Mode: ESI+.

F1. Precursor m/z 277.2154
277.215(100.0) <C18H29O2+ precursor> / 259.205(14.1) <C18H27O+ loss of H2O> / 217.194(21.2) <C16H25+ loss of C2H4O2> / 207.137(13.7) <C13H19O2+ loss of C5H10> / 147.116(14.9) <C11H15+ loss of C7H14O2> / 133.101(14.0) <C10H13+ loss of C8H16O2> / 121.101(14.8) / 107.085(13.2) <C8H11+ loss of C10H18O2> / 93.070(19.9) <C7H9+ loss of C11H20O2> / 81.070(17.8) <C6H9+ loss of C12H20O2>
-> Composition C18H29O2+; not identified further. Likely class: Fatty Acyls. Confidence 1.00. Observed at 5.4 min.

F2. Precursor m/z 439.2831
439.283(85.8) <C28H39O4+ precursor> / 421.273(100.0) <C28H37O3+ loss of H2O> / 395.201(37.3) / 394.198(51.9) / 123.117(87.5) <C9H15+> / 97.065(60.0) <C6H9O+> / 95.085(33.2) <C7H11+> / 83.085(30.4) <C6H11+> / 81.070(49.2) <C6H9+> / 69.070(56.3) <C5H9+>
-> Composition C28H39O4+; not identified further. Confidence 0.96. Observed at 5.5 min.

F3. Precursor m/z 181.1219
181.122(14.1) <C11H17O2+ precursor> / 163.111(34.8) <C11H15O+ loss of H2O> / 145.101(25.3) <C11H13+ loss of 2 H2O> / 135.116(35.0) <C10H15+ loss of CH2O2> / 121.101(100.0) / 107.085(16.1) <C8H11+ loss of C3H6O2> / 93.070(25.6) <C7H9+ loss of C4H8O2> / 81.070(45.2) <C6H9+ loss of C5H8O2> / 79.054(18.2) <C6H7+ loss of C5H10O2> / 67.054(11.8) <C5H7+ loss of C6H10O2>
-> C11H17O2+; most likely C11H16O2 as [M+H]+. No structure assigned. Confidence 0.83. Observed at 5.4 min.

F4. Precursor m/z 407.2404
407.242(100.0) <C23H35O6+ precursor> / 267.133(49.3) / 189.163(31.4) <C14H21+> / 154.049(30.1) / 133.101(32.6) <C10H13+> / 119.085(58.2) <C9H11+> / 109.101(28.0) <C8H13+> / 107.085(29.7) <C8H11+> / 95.085(33.3) <C7H11+> / 81.070(32.1) <C6H9+>
-> C23H35O6+; most likely C23H34O6 as [M+H]+. No structure assigned. Confidence 0.90. Observed at 5.4 min.

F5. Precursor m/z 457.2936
457.293(45.4) <C28H41O5+ precursor> / 439.283(35.9) <C28H39O4+ loss of H2O> / 275.200(46.0) <C18H27O2+ loss of C10H14O3> / 237.111(100.0) <C13H17O4+> / 215.179(51.9) <C16H23+> / 149.132(65.1) <C11H17+> / 123.117(36.1) <C9H15+> / 111.080(32.6) <C7H11O+> / 107.085(36.9) <C8H11+> / 71.049(45.2) <C4H7O+>
-> Composition C28H41O5+; not identified further. Confidence 0.98. Observed at 5.4 min.

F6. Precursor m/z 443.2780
443.277(85.0) <C27H39O5+ precursor> / 425.267(62.3) <C27H37O4+ loss of H2O> / 407.257(100.0) <C27H35O3+ loss of 2 H2O> / 389.246(17.9) <C27H33O2+ loss of 3 H2O> / 367.226(17.1) <C24H31O3+ loss of C3H8O2> / 311.200(25.8) <C21H27O2+ loss of C6H12O3> / 283.169(43.8) <C19H23O2+ loss of C8H16O3> / 265.158(25.9) <C19H21O+ loss of C8H18O4> / 113.059(20.5) <C6H9O2+> / 85.065(23.7) <C5H9O+>
-> Composition C27H39O5+; not identified further. Confidence 1.00. Observed at 5.5 min.

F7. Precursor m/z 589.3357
386.276(13.2) / 385.273(100.0) <C25H37O3+> / 367.262(37.8) <C25H35O2+> / 349.252(13.1) <C25H33O+> / 187.060(8.0) <C8H11O5+> / 135.117(9.8) <C10H15+> / 127.039(8.1) <C6H7O3+> / 109.028(8.4) <C6H5O2+> / 107.085(8.3) <C8H11+> / 95.085(8.0) <C7H11+>
-> C33H49O9+; most likely C33H48O9 as [M+H]+. No structure assigned. Confidence 0.91. Observed at 5.3 min.

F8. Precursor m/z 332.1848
332.185(100.0) <C19H26NO4+ precursor> / 314.175(1.9) <C19H24NO3+ loss of H2O> / 305.080(2.3) / 304.190(5.1) <C18H26NO3+ loss of CO> / 289.049(4.5) / 277.130(1.9) <C15H19NO4+•> / 210.076(2.9) <C10H12NO4+ loss of C9H14> / 182.044(8.6) <C8H8NO4+ loss of C11H18> / 154.049(1.8) <C7H8NO3+ loss of C12H18O> / 135.117(2.5) <C10H15+ loss of C9H11NO4>
-> Composition C19H26NO4+; not identified further. Confidence 0.93. Observed at 5.4 min.

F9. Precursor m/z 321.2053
302.146(33.4) / 289.179(32.1) <C18H25O3+ loss of CH4O> / 247.091(27.8) / 217.122(100.0) <C14H17O2+ loss of C5H12O2> / 179.106(46.9) <C11H15O2+ loss of C8H14O2> / 151.111(28.5) <C10H15O+ loss of C9H14O3> / 137.059(73.9) <C8H9O2+ loss of C11H20O2> / 109.065(53.0) <C7H9O+> / 99.080(66.1) <C6H11O+> / 71.085(61.3) <C5H11+>
-> Composition C19H29O4+; not identified further. Confidence 1.00. Observed at 5.6 min.

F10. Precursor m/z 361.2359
361.236(88.1) <C22H33O4+ precursor> / 343.226(60.9) <C22H31O3+ loss of H2O> / 189.163(33.5) <C14H21+ loss of C8H12O4> / 187.148(48.8) <C14H19+ loss of C8H14O4> / 155.070(33.1) <C8H11O3+> / 147.116(35.0) <C11H15+> / 145.101(34.8) <C11H13+> / 123.044(42.4) <C7H7O2+> / 109.101(100.0) <C8H13+> / 95.049(43.3) <C6H7O+>
-> Composition C22H33O4+; not identified further. Likely class: Prenol lipids. Confidence 1.00. Observed at 5.6 min.

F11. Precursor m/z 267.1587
267.157(39.8) <C15H23O4+ precursor> / 249.146(32.5) / 213.127(8.2) <C15H17O+ loss of 3 H2O> / 203.143(11.4) <C14H19O+ loss of CH2O2 + H2O> / 185.132(8.5) <C14H17+ loss of CH6O4> / 139.075(9.9) <C8H11O2+ loss of C7H12O2> / 137.059(100.0) <C8H9O2+ loss of C7H14O2> / 111.044(11.0) <C6H7O2+ loss of C9H16O2> / 107.085(15.5) <C8H11+ loss of C7H12O4> / 81.070(12.8) <C6H9+ loss of C9H14O4>
-> Composition C15H23O4+; not identified further. Confidence 1.00. Observed at 5.3 min.

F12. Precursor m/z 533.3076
533.310(43.4) <C30H45O8+ precursor> / 515.299(100.0) <C30H43O7+ loss of H2O> / 457.258(45.0) <C27H37O6+ loss of C3H8O2> / 411.288(52.4) <C27H39O3+ loss of C3H6O5> / 281.226(92.6) <C21H29+> / 269.189(61.3) <C19H25O+> / 251.179(47.7) <C19H23+> / 113.059(93.1) <C6H9O2+> / 95.049(36.9) <C6H7O+> / 85.065(82.5) <C5H9O+>
-> C30H45O8+; most likely C30H44O8 as [M+H]+. No structure assigned. Confidence 0.94. Observed at 5.2 min.

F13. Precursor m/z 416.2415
416.248(32.9) / 398.230(28.8) <C24H32NO4+ loss of H2O> / 271.205(100.0) <C19H27O+ loss of C5H7NO4> / 251.179(30.4) <C19H23+ loss of C5H11NO5> / 213.163(36.2) <C16H21+> / 193.047(33.1) / 135.044(43.5) <C8H7O2+> / 120.065(81.9) <C4H10NO3+> / 102.055(38.5) <C4H8NO2+> / 74.060(29.5) <C3H8NO+>
-> Composition C24H34NO5+; not identified further. Confidence 0.99. Observed at 5.4 min.

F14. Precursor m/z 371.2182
371.218(100.0) <C21H32NaO4+ precursor> / 232.175(2.5) / 231.171(26.1) <C14H24NaO+ loss of C7H8O3> / 164.039(2.1) / 163.036(42.4) <C7H8NaO3+>
-> C21H32NaO4+; most likely C21H32O4 as [M+Na]+. No structure assigned. Confidence 0.91. Observed at 5.5 min.
Possible structures for C21H32O4 [M+Na]+ (probability): ACTG toxin B, CC(C)=CCC=C(C)C1CCC(C)(O)C1CC1=C(O)CCC(O)C1=O, p=0.06 | CC(C)=CCCC(C)C1(O)CCC2(C)OC3=C(CC21)C(=O)C(O)CC3, p=0.06 | Tricycloalternarene I, CC(C)=CCCC(C)(O)C1CCC2(C)OC3=C(CC12)C(=O)C(O)CC3, p=0.04 | something else, p=0.84

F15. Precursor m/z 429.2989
429.299(64.5) <C27H41O4+ precursor> / 412.288(30.2) / 411.288(95.2) <C27H39O3+ loss of H2O> / 353.246(13.2) <C24H33O2+ loss of C3H8O2> / 315.231(12.3) <C21H31O2+ loss of C6H10O2> / 270.193(12.9) / 269.189(100.0) <C19H25O+ loss of C8H16O3> / 251.179(12.0) <C19H23+ loss of C8H18O4> / 231.174(14.0) <C16H23O+ loss of C11H18O3> / 214.107(16.4)
-> C27H41O4+; most likely C27H40O4 as [M+H]+. No structure assigned. Likely class: Steroids and steroid derivatives. Confidence 0.96. Observed at 5.3 min.
Possible structures for C27H40O4 [M+H]+ (probability): CC1C2C(CC3C4CCC5=CC(=O)CCC5(C)C4CCC32C)OC12CCC(C)(CO)O2 (in silico), p=0.06 | CC1C2C(CC3C4CC=C5CC(=O)CCC5(C)C4CCC32C)OC12CCC(C)(O)CO2, p=0.04 | CC(CCC1OC2CC3C4CCC5=CC(=O)CCC5(C)C4CCC3(C)C2C1C)C(=O)O, p=0.04 | something else, p=0.86

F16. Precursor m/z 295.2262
277.216(100.0) <C18H29O2+ loss of H2O> / 135.117(32.6) <C10H15+ loss of C8H16O3> / 121.101(36.9) / 109.101(29.3) <C8H13+ loss of C10H18O3> / 107.085(34.8) <C8H11+ loss of C10H20O3> / 99.080(29.4) <C6H11O+ loss of C12H20O2> / 95.085(39.0) <C7H11+> / 93.070(33.8) <C7H9+> / 81.070(52.4) <C6H9+> / 67.054(37.4) <C5H7+>
-> Composition C18H31O3+; not identified further. Confidence 1.00. Observed at 5.3 min.

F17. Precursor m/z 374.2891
374.289(8.0) <C20H40NO5+ precursor> / 315.271(11.6) / 314.268(100.0) <C18H36NO3+ loss of C2H4O2> / 296.258(30.3) <C18H34NO2+ loss of C2H6O3> / 268.263(41.4) <C17H34NO+ loss of C3H6O4> / 250.252(49.6) <C17H32N+ loss of C3H8O5> / 121.101(6.7) / 95.085(10.0) <C7H11+> / 81.070(7.8) <C6H9+> / 74.023(21.5) <C2H4NO2+>
-> C20H40NO5+; most likely C20H39NO5 as [M+H]+. No structure assigned. Likely class: Carboxylic acids and derivatives. Confidence 0.95. Observed at 5.6 min.
Possible structures for C20H39NO5 [M+H]+ (probability): CCCCCCCCCCCCCC(CC(O)C(N)C(=O)O)OC(C)=O (in silico), p=0.12 | something else, p=0.88

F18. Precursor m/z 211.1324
211.132(47.0) <C12H19O3+ precursor> / 193.122(90.8) <C12H17O2+ loss of H2O> / 175.111(32.1) <C12H15O+ loss of 2 H2O> / 170.081(27.3) / 154.049(34.6) / 95.049(39.7) <C6H7O+ loss of C6H12O2> / 83.085(48.9) <C6H11+ loss of C6H8O3> / 83.049(32.2) <C5H7O+ loss of C7H12O2> / 81.033(100.0) <C5H5O+ loss of C7H14O2> / 57.070(71.2) <C4H9+ loss of C8H10O3>
-> Composition C12H19O3+; not identified further. Confidence 1.00. Observed at 5.6 min.

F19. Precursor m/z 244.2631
244.263(100.0) <C15H34NO+ precursor> / 226.129(1.8) / 185.132(1.5) / 144.102(2.2) / 132.065(1.5) / 114.055(4.7) / 85.101(7.3) <C6H13+ loss of C9H21NO> / 71.085(13.5) <C5H11+ loss of C10H23NO> / 62.060(24.0) <C2H8NO+ loss of C13H26> / 57.070(16.7) <C4H9+ loss of C11H25NO>
-> C15H34NO+; most likely C15H33NO as [M+H]+. No structure assigned. Confidence 0.94. Observed at 5.4 min.
Possible structures for C15H33NO [M+H]+ (probability): 2-(tridecan-2-ylamino)ethanol, CCCCCCCCCCCC(C)NCCO, p=0.15 | something else, p=0.85

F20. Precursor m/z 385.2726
385.273(74.9) <C25H37O3+ precursor> / 149.132(57.9) <C11H17+> / 135.117(60.6) <C10H15+> / 121.101(71.1) / 119.085(52.9) <C9H11+> / 109.101(63.0) <C8H13+> / 107.085(100.0) <C8H11+> / 95.085(97.0) <C7H11+> / 93.070(71.0) <C7H9+> / 81.070(95.1) <C6H9+>
-> Composition C25H37O3+; not identified further. Confidence 1.00. Observed at 5.6 min.

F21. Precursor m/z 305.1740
287.164(38.0) <C18H23O3+ loss of H2O> / 245.153(31.4) <C16H21O2+ loss of C2H4O2> / 217.122(8.1) <C14H17O2+ loss of C4H8O2> / 204.110(8.5) / 203.106(100.0) <C13H15O2+ loss of C5H10O2> / 165.054(15.3) <C9H9O3+ loss of C9H16O> / 161.096(21.8) <C11H13O+ loss of C7H12O3> / 114.063(10.3) / 113.059(92.4) <C6H9O2+ loss of C12H16O2> / 99.044(10.6) <C5H7O2+>
-> Composition C18H25O4+; not identified further. Confidence 0.99. Observed at 5.5 min.

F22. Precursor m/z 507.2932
507.297(100.0) <C28H43O8+ precursor> / 489.281(42.8) / 471.273(31.8) <C28H39O6+ loss of 2 H2O> / 453.260(41.5) / 123.117(42.6) <C9H15+> / 107.085(28.1) <C8H11+> / 95.085(44.6) <C7H11+> / 83.085(38.6) <C6H11+> / 81.070(36.3) <C6H9+> / 69.070(64.8) <C5H9+>
-> Composition C28H43O8+; not identified further. Confidence 0.99. Observed at 5.4 min.

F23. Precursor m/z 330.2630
277.216(49.9) <C18H29O2+ loss of 2 H2O + NH3> / 189.112(100.0) <C9H17O4+ loss of C9H19N> / 125.096(57.6) <C8H13O+> / 109.101(54.1) <C8H13+> / 107.085(19.6) <C8H11+> / 97.101(37.7) <C7H13+> / 95.085(16.1) <C7H11+> / 83.085(18.1) <C6H11+> / 81.070(16.6) <C6H9+> / 67.054(16.2) <C5H7+>
-> C18H36NO4+; most likely C18H32O4 as [M+NH4]+. No structure assigned. Confidence 0.93. Observed at 5.6 min.

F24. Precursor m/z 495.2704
495.270(100.0) <C28H40NaO6+ precursor> / 477.258(0.9) / 437.229(0.9) <C25H34NaO5+ loss of C3H6O> / 428.240(0.8) / 388.216(2.4) / 387.213(16.2) <C21H32NaO5+ loss of C7H8O> / 369.203(0.8) <C21H30NaO4+ loss of C7H10O2> / 163.039(3.0) <C9H7O3+> / 131.047(0.7) <C7H8NaO+>
-> C28H40NaO6+; most likely C28H40O6 as [M+Na]+. No structure assigned. Confidence 0.95. Observed at 5.5 min.

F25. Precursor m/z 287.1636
287.163(52.4) <C18H23O3+ precursor> / 232.109(15.7) <C14H16O3+•> / 231.101(13.9) <C14H15O3+ loss of C4H8> / 209.132(6.2) <C16H17+ loss of C2H6O3> / 205.085(8.9) <C12H13O3+ loss of C6H10> / 191.070(7.2) <C11H11O3+ loss of C7H12> / 165.054(100.0) <C9H9O3+ loss of C9H14> / 139.039(12.4) <C7H7O3+ loss of C11H16> / 133.101(9.4) <C10H13+ loss of C8H10O3> / 93.070(7.4) <C7H9+ loss of C11H14O3>
-> Composition C18H23O3+; not identified further. Confidence 0.99. Observed at 5.3 min.

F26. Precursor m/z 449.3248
449.324(29.1) <C27H45O5+ precursor> / 431.314(23.7) <C27H43O4+ loss of H2O> / 290.219(11.8) / 289.215(100.0) <C19H29O2+ loss of C8H16O3> / 271.205(53.2) <C19H27O+ loss of C8H18O4> / 254.198(9.3) / 253.194(77.8) / 113.059(11.4) <C6H9O2+> / 109.101(7.9) <C8H13+> / 85.065(12.4) <C5H9O+>
-> Composition C27H45O5+; not identified further. Likely class: Steroids and steroid derivatives. Confidence 1.00. Observed at 5.4 min.

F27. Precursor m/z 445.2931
445.293(78.0) <C27H41O5+ precursor> / 427.282(65.3) <C27H39O4+ loss of H2O> / 409.272(67.4) <C27H37O3+ loss of 2 H2O> / 369.241(13.0) <C24H33O3+ loss of C3H8O2> / 313.215(14.1) <C21H29O2+ loss of C6H12O3> / 285.184(100.0) <C19H25O2+ loss of C8H16O3> / 267.174(44.5) <C19H23O+ loss of C8H18O4> / 143.085(13.1) <C11H11+> / 113.059(18.3) <C6H9O2+> / 85.065(21.3) <C5H9O+>
-> Composition C27H41O5+; not identified further. Confidence 1.00. Observed at 5.4 min.

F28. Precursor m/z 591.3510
429.299(25.8) <C27H41O4+ loss of C6H10O5> / 412.292(6.1) / 411.288(37.7) <C27H39O3+ loss of C6H12O6> / 386.276(17.1) / 385.273(6.6) <C25H37O3+> / 368.266(7.6) / 353.247(12.3) <C24H33O2+> / 270.193(11.4) / 269.189(100.0) <C19H25O+> / 85.028(9.5) <C4H5O2+>
-> C33H51O9+; most likely C33H50O9 as [M+H]+. No structure assigned. Likely class: Steroids and steroid derivatives. Confidence 0.98. Observed at 5.3 min.

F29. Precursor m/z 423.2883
423.290(100.0) <C28H39O3+ precursor> / 405.280(34.7) / 283.169(55.1) <C19H23O2+ loss of C9H16O> / 281.153(24.1) <C19H21O2+ loss of C9H18O> / 123.117(30.3) <C9H15+> / 97.065(41.5) <C6H9O+> / 95.085(25.1) <C7H11+> / 83.085(43.0) <C6H11+> / 81.070(36.9) <C6H9+> / 69.070(31.0) <C5H9+>
-> Tentative composition C28H39O3+. Confidence 0.78. Observed at 5.3 min.

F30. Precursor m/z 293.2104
293.211(35.6) <C18H29O3+ precursor> / 275.200(65.0) <C18H27O2+ loss of H2O> / 257.080(20.0) / 229.195(33.1) <C17H25+ loss of CH2O2 + H2O> / 163.111(100.0) <C11H15O+ loss of C7H14O2> / 107.049(63.1) <C7H7O+ loss of C11H22O2> / 95.049(28.1) <C6H7O+ loss of C12H22O2> / 93.070(26.7) <C7H9+> / 83.085(21.2) <C6H11+> / 69.070(32.2) <C5H9+>
-> Composition C18H29O3+; not identified further. Confidence 1.00. Observed at 5.5 min.

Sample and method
Source: Alternaria
Acquired on: Q Exactive
Sample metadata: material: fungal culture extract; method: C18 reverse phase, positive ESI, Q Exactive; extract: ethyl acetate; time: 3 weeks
Project: Chemical and Genetic Fungal Diversity
Accession: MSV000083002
